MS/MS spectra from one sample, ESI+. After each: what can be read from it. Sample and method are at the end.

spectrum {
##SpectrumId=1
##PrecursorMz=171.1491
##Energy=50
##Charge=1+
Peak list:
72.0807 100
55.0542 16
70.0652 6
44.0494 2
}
Ion C9H19N2O+, likely [M+H]+ of C9H18N2O; structure open. Likely class: Carboxylic acids and derivatives. Elutes at 69 s.
Chance of each structure for C9H18N2O [M+H]+: CC(C)C(N)C(=O)N1CCCC1 0.28 | 2-amino-N-but-3-en-2-yl-3-methylbutanamide, C=CC(C)NC(=O)C(N)C(C)C 0.06 | none of these 0.66
Peaks: 55.0542 C4H7+ | 70.0652 C4H8N+ | 72.0807 C4H10N+ loss of C5H9NO

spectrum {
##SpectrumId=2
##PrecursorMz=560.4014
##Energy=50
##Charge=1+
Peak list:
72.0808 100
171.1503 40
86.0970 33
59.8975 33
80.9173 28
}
Not annotated. Elutes at 69 s.

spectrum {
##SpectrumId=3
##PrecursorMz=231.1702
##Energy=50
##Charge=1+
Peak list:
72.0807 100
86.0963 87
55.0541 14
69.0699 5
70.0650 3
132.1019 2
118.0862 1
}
Level 2: ValylIsoleucine | C11H22N2O3 | [M+H]+ | CCC(C)C(NC(=O)C(N)C(C)C)C(=O)O No standard was run, so an isomer is possible. Compound class: Organic acids and derivatives > Carboxylic acids and derivatives. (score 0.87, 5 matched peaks). Elutes at 68 s.
Peaks: 55.0541 C4H7+ | 70.0650 C4H8N+ | 72.0807 C4H10N+ | 86.0963 C5H12N+ | 132.1019 C6H14NO2+ loss of C5H9NO

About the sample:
Acquired on: Thermo Orbitrap Exploris 240
Sample: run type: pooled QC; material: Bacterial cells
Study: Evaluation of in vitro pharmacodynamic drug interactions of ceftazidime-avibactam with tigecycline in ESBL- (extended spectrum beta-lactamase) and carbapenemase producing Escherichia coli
